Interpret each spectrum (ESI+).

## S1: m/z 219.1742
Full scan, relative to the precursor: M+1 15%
219.1741:100[C15H23O+ (precursor)] 217.1948:1 217.1221:1 203.1429:7[C14H19O+ (CH4 lost)] 161.0260:1 149.1325:1[C11H17+ (C4H6O lost)] 143.9995:2 142.9963:2 141.0003:5 135.1169:2[C10H15+ (C5H8O lost)] 119.0856:1[C9H11+ (C6H12O lost)] 119.0492:8[C8H7O+ (C7H16 lost)] 109.1013:2[C8H13+ (C7H10O lost)] 95.0496:4[C6H7O+ (C9H16 lost)] 83.0861:1[C6H11+ (C9H12O lost)] 83.0497:2[C5H7O+ (C10H16 lost)] 69.0705:1[C5H9+ (C10H14O lost)] 57.0708:4[C4H9+ (C11H14O lost)]
Which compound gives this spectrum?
Ion formula C15H23O+; adduct and structure open. tR 468 s. Collision energy 30.

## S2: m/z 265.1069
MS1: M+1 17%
265.1069:15[C14H17O5+ (precursor)] 263.2366:8 135.0804:40[C9H11O+ (C5H6O4 lost)] 129.0547:27[C6H9O3+ (C8H8O2 lost)] 123.1169:12 119.0492:100[C8H7O+ (C6H10O4 lost)] 111.0443:25[C6H7O2+ (C8H10O3 lost)] 109.1015:12[C8H13+ (C6H4O5 lost)] 95.0859:14[C7H11+ (C7H6O5 lost)] 85.0290:26[C4H5O2+ (C10H12O3 lost)] 83.0497:42[C5H7O+ (C9H10O4 lost)] 81.0704:10[C6H9+ (C8H8O5 lost)] 81.0341:17[C5H5O+ (C9H12O4 lost)] 69.0706:10[C5H9+ (C9H8O5 lost)] 69.0342:62[C4H5O+ (C10H12O4 lost)] 57.0707:16[C4H9+] 57.0344:10[C3H5O+] 55.0551:10[C4H7+]
Which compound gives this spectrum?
Ion formula C14H17O5+; adduct and structure open. tR 469 s. Collision energy 30.

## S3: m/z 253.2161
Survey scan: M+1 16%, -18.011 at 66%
217.1949:25[C16H25+ (2 H2O lost)] 195.1378:91[C12H19O2+ (C4H10 lost)] 151.1479:27[C11H19+ (C5H10O2 lost)] 137.1323:24[C10H17+ (C6H12O2 lost)] 137.0960:21[C9H13O+ (C7H16O lost)] 135.1168:23[C10H15+ (C6H14O2 lost)] 123.1169:47 121.1012:21[C9H13+ (C7H16O2 lost)] 111.1171:26[C8H15+ (C8H14O2 lost)] 109.1014:88[C8H13+ (C8H16O2 lost)] 97.1016:32[C7H13+ (C9H16O2 lost)] 95.0859:100[C7H11+ (C9H18O2 lost)] 83.0861:51[C6H11+ (C10H18O2 lost)] 81.0704:65[C6H9+ (C10H20O2 lost)] 71.0863:20[C5H11+ (C11H18O2 lost)] 69.0706:62[C5H9+ (C11H20O2 lost)] 67.0550:24[C5H7+ (C11H22O2 lost)] 57.0707:56[C4H9+ (C12H20O2 lost)]
Best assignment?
Ion formula C16H29O2+; adduct and structure open. Class: Fatty Acyls. tR 470 s. Collision energy 30.

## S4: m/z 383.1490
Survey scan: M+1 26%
195.1379:3 137.0595:3 129.0546:11[C6H9O3+] 123.1168:4 121.0648:3 120.0525:5 119.0492:100[C8H7O+] 112.0476:5 111.0443:67[C6H7O2+] 109.1013:5[C8H13+] 105.0702:3 95.0859:4 93.0702:3 93.0339:5[C6H5O+] 83.0497:15[C5H7O+] 81.0341:4[C5H5O+] 69.0342:7[C4H5O+] 57.0707:3
What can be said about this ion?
Ion formula C22H23O6+; adduct and structure open. tR 472 s. Collision energy 30.

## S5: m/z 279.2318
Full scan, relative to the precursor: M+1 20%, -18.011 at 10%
279.2315:31[C18H31O2+ (precursor)] 149.0232:45 137.0960:17[C9H13O+ (C9H18O lost)] 135.1167:17[C10H15+ (C8H16O2 lost)] 123.1169:42 121.1012:25[C9H13+ (C9H18O2 lost)] 119.0492:30[C8H7O+ (C10H24O lost)] 113.0963:19[C7H13O+ (C11H18O lost)] 109.1014:80[C8H13+ (C10H18O2 lost)] 97.1016:17[C7H13+ (C11H18O2 lost)] 95.0859:100[C7H11+ (C11H20O2 lost)] 85.1017:19[C6H13+ (C12H18O2 lost)] 83.0861:35[C6H11+ (C12H20O2 lost)] 81.0705:72[C6H9+ (C12H22O2 lost)] 71.0862:26[C5H11+] 69.0706:30[C5H9+] 67.0550:40[C5H7+] 57.0707:53[C4H9+]
What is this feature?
Ion formula C18H31O2+; adduct and structure open. Class: Fatty Acyls. tR 473 s. Collision energy 30.

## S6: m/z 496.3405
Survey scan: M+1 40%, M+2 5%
185.0765:5 184.0731:100[C5H15NO4P+] 123.1169:2 104.1073:4[C5H14NO+] 89.0603:5 86.0969:4
Which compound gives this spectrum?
Level 3: LPC 16:0 | C24H50NO7P | [M+H]+. tR 474 s. Collision energy 30.

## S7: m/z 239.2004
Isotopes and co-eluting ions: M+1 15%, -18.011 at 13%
239.2002:41[C15H27O2+ (precursor)] 221.1898:26[C15H25O+ (H2O lost)] 137.1324:41[C10H17+ (C5H10O2 lost)] 137.0959:40[C9H13O+ (C6H14O lost)] 127.0754:22[C7H11O2+ (C8H16 lost)] 123.1169:55 123.0805:36[C8H11O+ (C7H16O lost)] 113.0599:100[C6H9O2+ (C9H18 lost)] 111.1170:26[C8H15+ (C7H12O2 lost)] 109.1014:79[C8H13+ (C7H14O2 lost)] 97.1015:31[C7H13+ (C8H14O2 lost)] 95.0859:46[C7H11+ (C8H16O2 lost)] 85.1017:24[C6H13+ (C9H14O2 lost)] 83.0861:42[C6H11+ (C9H16O2 lost)] 81.0704:23[C6H9+ (C9H18O2 lost)] 71.0862:42[C5H11+ (C10H16O2 lost)] 69.0706:57[C5H9+ (C10H18O2 lost)] 57.0707:58[C4H9+ (C11H18O2 lost)]
Which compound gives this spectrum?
Ion formula C15H27O2+; adduct and structure open. tR 475 s. Collision energy 30.

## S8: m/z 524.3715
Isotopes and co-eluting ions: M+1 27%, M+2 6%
524.3705:3[C26H55NO7P+ (precursor)] 506.3599:5[C26H53NO6P+ (H2O lost)] 467.1378:6 450.1513:3 394.0893:8 393.0852:5 341.3047:3 337.0227:2 258.1096:2 185.0766:5 184.0731:100[C5H15NO4P+] 119.0492:3 106.0734:3 105.1105:4 105.0701:10[C8H9+] 104.1073:79[C5H14NO+] 86.0969:9[C5H12N+] 60.0816:3
Identity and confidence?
lysophosphatidylcholine; LPC 18:0; C26H54NO7P; [M+H]+. The spectrum gives chain length, not branching or attachment site. tR 477 s. Collision energy 30.

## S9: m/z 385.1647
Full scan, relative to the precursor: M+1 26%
331.1299:13 175.0152:5 137.0596:3 129.0546:27[C6H9O3+] 122.0813:5 121.0648:12[C8H9O+] 120.0526:9 119.0492:100[C8H7O+] 111.0442:13[C6H7O2+] 105.0701:17[C8H9+] 104.0709:26 95.0495:7[C6H7O+] 93.0703:4 86.0605:3 85.0290:4 83.0497:13[C5H7O+] 69.0342:10[C4H5O+] 56.0503:3
What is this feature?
C22H25O6+; most likely C22H24O6 as [M+H]+. No structure assigned. tR 477 s. Collision energy 30.

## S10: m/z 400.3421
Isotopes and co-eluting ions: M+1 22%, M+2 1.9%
400.3416:10[C23H46NO4+ (precursor)] 355.2024:3 341.2675:3 288.1431:3 287.1400:21 249.0881:4 232.0811:5 231.0777:45 175.0152:7 129.0546:2 120.0525:7 119.0492:100[C8H7O+] 111.0442:6[C6H7O2+] 85.0289:48[C4H5O2+] 69.0707:3 69.0342:2 60.0816:6[C3H10N+] 57.0707:4
What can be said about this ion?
acylcarnitine; CAR 16:0; C23H45NO4; [M+H]+. tR 478 s. Collision energy 30.

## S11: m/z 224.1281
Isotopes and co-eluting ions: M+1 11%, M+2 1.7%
224.1277:100[C12H18NO3+ (precursor)] 169.0856:5[C9H13O3+ (C3H5N lost)] 165.0544:45[C9H9O3+ (C3H9N lost)] 149.1323:4[C11H17+ (CHNO3 lost)] 123.1170:7 121.0648:14[C8H9O+ (C4H9NO2 lost)] 109.1014:11[C8H13+ (C4H5NO3 lost)] 97.1015:5[C7H13+ (C5H5NO3 lost)] 95.0859:10[C7H11+ (C5H7NO3 lost)] 93.0703:14[C7H9+ (C5H9NO3 lost)] 83.0861:8[C6H11+ (C6H7NO3 lost)] 81.0704:7[C6H9+ (C6H9NO3 lost)] 79.0548:5[C6H7+ (C6H11NO3 lost)] 71.0862:6[C5H11+ (C7H7NO3 lost)] 69.0706:9[C5H9+ (C7H9NO3 lost)] 60.0816:8[C3H10N+ (C9H8O3 lost)] 58.0660:16[C3H8N+ (C9H10O3 lost)] 57.0707:11[C4H9+ (C8H9NO3 lost)]
Annotation?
Ion formula C12H18NO3+; adduct and structure open. tR 478 s. Collision energy 30.

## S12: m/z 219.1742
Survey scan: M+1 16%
219.1741:100[C15H23O+ (precursor)] 217.1584:1 217.1220:2 204.1463:1 203.1429:6[C14H19O+ (CH4 lost)] 177.1269:1[C12H17O+ (C3H6 lost)] 149.1323:1[C11H17+ (C4H6O lost)] 143.9996:3 142.9964:2 141.0003:5 135.1168:1[C10H15+ (C5H8O lost)] 121.1014:2[C9H13+ (C6H10O lost)] 119.0493:3[C8H7O+ (C7H16 lost)] 109.1014:2[C8H13+ (C7H10O lost)] 107.0857:1[C8H11+ (C7H12O lost)] 95.0496:3[C6H7O+ (C9H16 lost)] 57.0707:3[C4H9+ (C11H14O lost)] 53.0394:1[C4H5+ (C11H18O lost)]
Which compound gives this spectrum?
C15H23O+; most likely C15H22O as [M+H]+. No structure assigned. tR 479 s. Collision energy 30.
Ranked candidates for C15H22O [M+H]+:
  3,5-Di-tert-butylbenzaldehyde, CC(C)(C)c1cc(C=O)cc(C(C)(C)C)c1 (7%)
  beta-Sinensal, C=CC(=C)CCC=C(C)CCC=C(C)C=O (4%)
  not listed (89%)

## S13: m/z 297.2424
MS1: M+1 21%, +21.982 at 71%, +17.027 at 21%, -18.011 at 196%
279.2314:26[C18H31O2+ (H2O lost)] 267.2316:24[C17H31O2+ (CH2O lost)] 185.0806:91 183.1017:29[C10H15O3+ (C8H18 lost)] 169.1587:21[C11H21O+ (C7H12O2 lost)] 123.1168:30 121.1014:35[C9H13+ (C9H20O3 lost)] 109.1014:84[C8H13+ (C10H20O3 lost)] 107.0857:22[C8H11+ (C10H22O3 lost)] 99.0807:21[C6H11O+ (C12H22O2 lost)] 97.1016:26[C7H13+] 95.0859:100[C7H11+] 85.1017:21[C6H13+] 83.0861:43[C6H11+] 81.0704:68[C6H9+] 71.0863:29[C5H11+] 69.0706:47[C5H9+] 57.0707:68[C4H9+]
What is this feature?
Ion formula C18H33O3+; adduct and structure open. tR 482 s. Collision energy 30.

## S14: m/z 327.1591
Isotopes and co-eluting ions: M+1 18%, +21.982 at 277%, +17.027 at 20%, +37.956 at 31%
307.2630:24 195.1377:32[C12H19O2+ (C8H4O2 lost)] 191.1064:100[C12H15O2+ (C8H8O2 lost)] 169.0855:25[C9H13O3+ (C11H10O lost)] 151.1481:23 137.1322:23[C10H17+ (C10H6O4 lost)] 137.0595:93[C8H9O2+ (C12H14O2 lost)] 135.1166:23[C10H15+ (C10H8O4 lost)] 123.1168:30 121.1012:22[C9H13+] 119.0491:79[C8H7O+] 109.1014:52[C8H13+] 98.9845:31 95.0859:48[C7H11+] 83.0860:25[C6H11+] 69.0706:26[C5H9+] 57.0707:35[C4H9+] 55.0551:40[C4H7+]
Which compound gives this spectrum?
C20H23O4+; most likely C20H22O4 as [M+H]+. No structure assigned. Class: Benzene and substituted derivatives. tR 483 s. Collision energy 30.

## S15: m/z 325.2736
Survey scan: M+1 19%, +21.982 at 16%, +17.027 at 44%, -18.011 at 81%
325.2704:36 307.2625:73 195.1377:83[C12H19O2+ (C8H18O lost)] 151.1478:36[C11H19+ (C9H18O3 lost)] 149.1324:40[C11H17+ (C9H20O3 lost)] 137.1322:34[C10H17+ (C10H20O3 lost)] 137.0595:42 123.1168:71 121.1012:36[C9H13+] 119.0491:65 111.1169:37[C8H15+] 109.1014:100[C8H13+] 97.1014:40[C7H13+] 95.0858:94[C7H11+] 83.0861:53[C6H11+] 81.0704:46[C6H9+] 69.0706:63[C5H9+] 57.0707:58[C4H9+]
Identity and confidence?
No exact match. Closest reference: FA 16:1 ([M+H]+ 255.2319), shifted by +70.0419 (+C4H6O). That gives C20H36O3 ([M+H]+). Treat the relationship as a lead only. tR 488 s. Collision energy 30.

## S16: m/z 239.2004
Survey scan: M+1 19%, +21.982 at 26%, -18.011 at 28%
239.2002:28[C15H27O2+ (precursor)] 179.1065:17 137.1323:30[C10H17+ (C5H10O2 lost)] 137.0959:24[C9H13O+ (C6H14O lost)] 123.1169:54 123.0805:18[C8H11O+ (C7H16O lost)] 121.1011:20[C9H13+ (C6H14O2 lost)] 113.0599:20[C6H9O2+ (C9H18 lost)] 111.1171:21[C8H15+ (C7H12O2 lost)] 109.1013:72[C8H13+ (C7H14O2 lost)] 97.1015:26[C7H13+ (C8H14O2 lost)] 95.0859:52[C7H11+ (C8H16O2 lost)] 85.1017:25[C6H13+ (C9H14O2 lost)] 83.0861:30[C6H11+ (C9H16O2 lost)] 81.0704:24[C6H9+ (C9H18O2 lost)] 71.0863:33[C5H11+ (C10H16O2 lost)] 69.0706:43[C5H9+ (C10H18O2 lost)] 57.0707:100[C4H9+ (C11H18O2 lost)]
Best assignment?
Ion formula C15H27O2+; adduct and structure open. tR 488 s. Collision energy 30.

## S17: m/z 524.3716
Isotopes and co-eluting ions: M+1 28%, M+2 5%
524.3703:3[C26H55NO7P+ (precursor)] 506.3599:4[C26H53NO6P+ (H2O lost)] 341.3042:3 185.0764:5 184.0731:100[C5H15NO4P+] 124.9998:2 119.0492:2 105.1106:4 104.1073:78[C5H14NO+] 86.0969:9[C5H12N+] 60.0816:2
Which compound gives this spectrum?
Lipid: LPC 18:0 (C26H54NO7P, [M+H]+). tR 489 s. Collision energy 30.

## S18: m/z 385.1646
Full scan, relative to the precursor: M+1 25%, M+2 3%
331.1297:5 283.1451:8 265.1066:3 137.0598:3 129.0546:7[C6H9O3+] 121.0648:8[C8H9O+] 120.0525:9 119.0492:100[C8H7O+] 113.0598:3 111.0443:6[C6H7O2+] 105.0702:13[C8H9+] 104.0709:11 95.0495:5[C6H7O+] 85.0289:5[C4H5O2+] 84.0813:5 83.0497:7[C5H7O+] 81.0341:7[C5H5O+] 69.0342:6[C4H5O+]
What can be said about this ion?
C22H25O6+; most likely C22H24O6 as [M+H]+. No structure assigned. tR 489 s. Collision energy 30.

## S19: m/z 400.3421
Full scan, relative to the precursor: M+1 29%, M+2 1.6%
400.3415:23[C23H46NO4+ (precursor)] 355.2027:3 341.2678:5 299.1400:6 239.2364:3 231.0779:3 144.1016:3 127.0390:3 123.1169:2 120.0526:4 119.0492:42[C8H7O+] 95.0859:3 89.0602:3 86.0323:5 85.0289:100[C4H5O2+] 71.0862:3 60.0816:14[C3H10N+] 57.0707:4
Annotation?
Level 3: CAR 16:0 | C23H45NO4 | [M+H]+. The spectrum gives chain length, not branching or attachment site. tR 489 s. Collision energy 30.

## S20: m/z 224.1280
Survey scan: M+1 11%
224.1277:100[C12H18NO3+ (precursor)] 166.0579:6 165.0545:47[C9H9O3+ (C3H9N lost)] 123.1168:7 121.1012:6[C9H13+ (C3H5NO3 lost)] 121.0648:14[C8H9O+ (C4H9NO2 lost)] 109.1013:11[C8H13+ (C4H5NO3 lost)] 97.1015:7[C7H13+ (C5H5NO3 lost)] 95.0859:11[C7H11+ (C5H7NO3 lost)] 93.0703:15[C7H9+ (C5H9NO3 lost)] 83.0861:11[C6H11+ (C6H7NO3 lost)] 81.0704:6[C6H9+ (C6H9NO3 lost)] 71.0863:5[C5H11+ (C7H7NO3 lost)] 71.0498:5[C4H7O+ (C8H11NO2 lost)] 69.0706:9[C5H9+ (C7H9NO3 lost)] 60.0816:9[C3H10N+ (C9H8O3 lost)] 58.0660:13[C3H8N+ (C9H10O3 lost)] 57.0708:9[C4H9+ (C8H9NO3 lost)]
What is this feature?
Ion formula C12H18NO3+; adduct and structure open. tR 489 s. Collision energy 30.

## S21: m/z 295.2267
293.1297:28 267.2316:58[C17H31O2+ (CO lost)] 239.1637:36[C14H23O3+ (C4H8 lost)] 185.0806:42 183.1014:95[C10H15O3+ (C8H16 lost)] 159.1167:48[C12H15+ (C6H16O3 lost)] 149.1324:27[C11H17+ (C7H14O3 lost)] 135.1166:32[C10H15+ (C8H16O3 lost)] 123.1169:54 119.0492:53[C8H7O+ (C10H24O2 lost)] 109.1014:90[C8H13+ (C10H18O3 lost)] 97.1016:29[C7H13+ (C11H18O3 lost)] 95.0858:84[C7H11+] 83.0861:48[C6H11+] 81.0704:37[C6H9+] 69.0706:53[C5H9+] 67.0550:31[C5H7+] 57.0707:100[C4H9+]
Annotation?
C18H31O3+; most likely C18H30O3 as [M+H]+. No structure assigned. tR 489 s. Collision energy 30.

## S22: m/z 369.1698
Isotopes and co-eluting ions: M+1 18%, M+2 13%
328.0814:8 327.0776:30 287.1407:6 195.1379:7[C12H19O2+ (C10H6O3 lost)] 123.1170:8 120.0526:8 119.0492:100[C8H7O+] 109.1014:10[C8H13+] 106.0735:6 105.0702:66[C8H9+] 97.1016:7[C7H13+] 97.0652:16[C6H9O+] 95.0859:9[C7H11+] 95.0495:10[C6H7O+] 89.0603:6 69.0706:9[C5H9+] 59.0500:6[C3H7O+] 57.0707:11[C4H9+]
Best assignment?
C22H25O5+; most likely C22H24O5 as [M+H]+. No structure assigned. tR 490 s. Collision energy 30.

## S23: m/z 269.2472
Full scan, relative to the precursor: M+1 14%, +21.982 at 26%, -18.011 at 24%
269.2463:34[C17H33O2+ (precursor)] 191.1789:22[C14H23+ (C3H10O2 lost)] 137.1323:29[C10H17+ (C7H16O2 lost)] 135.1167:30[C10H15+ (C7H18O2 lost)] 123.1167:57 121.1013:27[C9H13+ (C8H20O2 lost)] 119.0492:33 111.1169:35[C8H15+ (C9H18O2 lost)] 109.1013:100[C8H13+ (C9H20O2 lost)] 107.0857:20[C8H11+ (C9H22O2 lost)] 97.1015:49[C7H13+ (C10H20O2 lost)] 95.0858:75[C7H11+ (C10H22O2 lost)] 85.0652:43[C5H9O+ (C12H24O lost)] 83.0860:58[C6H11+ (C11H22O2 lost)] 81.0704:49[C6H9+ (C11H24O2 lost)] 71.0862:35[C5H11+ (C12H22O2 lost)] 69.0706:89[C5H9+] 57.0707:43[C4H9+]
What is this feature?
Ion formula C17H33O2+; adduct and structure open. tR 493 s. Collision energy 30.

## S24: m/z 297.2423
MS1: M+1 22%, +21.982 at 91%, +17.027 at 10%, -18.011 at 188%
279.2309:22 183.1380:31[C11H19O2+ (C7H14O lost)] 175.0153:37 137.1324:26[C10H17+ (C8H16O3 lost)] 135.1167:25[C10H15+ (C8H18O3 lost)] 123.1169:52 121.1013:32[C9H13+ (C9H20O3 lost)] 109.1014:72[C8H13+ (C10H20O3 lost)] 107.0858:24[C8H11+ (C10H22O3 lost)] 97.1015:26[C7H13+] 95.0859:100[C7H11+] 85.1017:25[C6H13+] 83.0861:48[C6H11+] 81.0704:69[C6H9+] 71.0862:32[C5H11+] 69.0706:56[C5H9+] 67.0550:34[C5H7+] 57.0707:76[C4H9+]
Which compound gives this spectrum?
Ion formula C18H33O3+; adduct and structure open. tR 494 s. Collision energy 30.

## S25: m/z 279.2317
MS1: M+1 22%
279.2314:40[C18H31O2+ (precursor)] 153.1271:14[C10H17O+ (C8H14O lost)] 149.1323:15[C11H17+ (C7H14O2 lost)] 149.0231:23 137.1323:14[C10H17+ (C8H14O2 lost)] 135.1166:19[C10H15+ (C8H16O2 lost)] 123.1168:41 121.1012:26[C9H13+ (C9H18O2 lost)] 119.0492:16[C8H7O+ (C10H24O lost)] 109.1013:88[C8H13+ (C10H18O2 lost)] 107.0858:20[C8H11+ (C10H20O2 lost)] 95.0859:100[C7H11+ (C11H20O2 lost)] 93.0703:14[C7H9+ (C11H22O2 lost)] 83.0860:24[C6H11+ (C12H20O2 lost)] 81.0704:84[C6H9+ (C12H22O2 lost)] 69.0706:34[C5H9+] 67.0550:40[C5H7+] 57.0707:33[C4H9+]
Which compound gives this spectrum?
Ion formula C18H31O2+; adduct and structure open. tR 495 s. Collision energy 30.

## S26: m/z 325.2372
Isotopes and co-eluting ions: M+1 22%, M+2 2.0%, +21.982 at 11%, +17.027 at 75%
307.2622:8 255.1588:8[C14H23O4+ (C5H10 lost)] 196.1410:14 195.1377:100[C12H19O2+ (C7H14O2 lost)] 151.1480:7[C11H19+ (C8H14O4 lost)] 149.1323:10[C11H17+ (C8H16O4 lost)] 139.0752:6[C8H11O2+ (C11H22O2 lost)] 137.0958:6[C9H13O+ (C10H20O3 lost)] 123.1169:9 121.1013:5[C9H13+] 109.1014:21[C8H13+] 97.1015:6[C7H13+] 95.0859:14[C7H11+] 83.0861:6[C6H11+] 81.0705:7[C6H9+] 71.0862:12[C5H11+] 69.0705:9[C5H9+] 57.0707:13[C4H9+]
Identity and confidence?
C19H33O4+; most likely C19H32O4 as [M+H]+. No structure assigned. tR 495 s. Collision energy 30.

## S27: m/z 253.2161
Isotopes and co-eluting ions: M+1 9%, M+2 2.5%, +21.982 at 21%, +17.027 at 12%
225.2209:38[C15H29O+ (CO lost)] 195.1377:100[C12H19O2+ (C4H10 lost)] 151.1480:10[C11H19+ (C5H10O2 lost)] 149.1324:8[C11H17+ (C5H12O2 lost)] 139.0751:8[C8H11O2+ (C8H18 lost)] 137.1324:8[C10H17+ (C6H12O2 lost)] 137.0960:9[C9H13O+ (C7H16O lost)] 123.1169:13 121.1014:7[C9H13+ (C7H16O2 lost)] 109.1014:30[C8H13+ (C8H16O2 lost)] 97.1015:9[C7H13+ (C9H16O2 lost)] 95.0859:28[C7H11+ (C9H18O2 lost)] 83.0861:24[C6H11+ (C10H18O2 lost)] 81.0704:19[C6H9+ (C10H20O2 lost)] 71.0863:12[C5H11+ (C11H18O2 lost)] 71.0499:14[C4H7O+ (C12H22O lost)] 69.0706:21[C5H9+ (C11H20O2 lost)] 57.0707:31[C4H9+ (C12H20O2 lost)]
Annotation?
Ion formula C16H29O2+; adduct and structure open. tR 496 s. Collision energy 30.

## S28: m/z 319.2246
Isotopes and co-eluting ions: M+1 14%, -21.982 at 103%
319.2237:48[C18H32NaO3+ (precursor)] 149.1325:11[C11H17+ (C7H15NaO3 lost)] 123.1170:13 123.0806:12[C8H11O+ (C10H21NaO2 lost)] 121.1013:15[C9H13+ (C9H19NaO3 lost)] 120.0889:11 119.0856:100[C9H11+] 119.0493:13[C8H7O+] 109.1013:35[C8H13+] 107.0858:15[C8H11+] 95.0860:24[C7H11+] 89.0601:42 85.1016:23[C6H13+] 85.0653:16[C5H9O+] 73.0291:51[C3H5O2+] 71.0862:30[C5H11+] 69.0706:18[C5H9+] 57.0707:35[C4H9+]
Identity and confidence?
Ion formula C18H32NaO3+; adduct and structure open. Another ion of the same compound would help confirm this. tR 498 s. Collision energy 30.

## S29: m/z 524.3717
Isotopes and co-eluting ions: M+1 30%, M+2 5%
524.3695:4[C26H55NO7P+ (precursor)] 506.3599:4[C26H53NO6P+ (H2O lost)] 341.3043:3 258.1096:2 185.0765:6 184.0731:100[C5H15NO4P+] 105.1106:4 104.1072:80[C5H14NO+] 86.0969:10[C5H12N+] 60.0816:2
What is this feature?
Level 3: LPC 18:0 | C26H54NO7P | [M+H]+. tR 500 s. Collision energy 30.

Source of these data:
Species: Cricetulus griseus
Instrument: Thermo Q Exactive Orbitrap
Extract: acidified chloroform/methanol (1:2)
Material: Golgi membrane from CHO cells
Run details: chromatography: Reversed phase; ACQUITY BEH C8 column (2.1 × 100 mm, 1.7 µm); Golgi membrane sample
Title: Analysis of short chain phosphatidylcholine (PC) on the Golgi membrane
Accession: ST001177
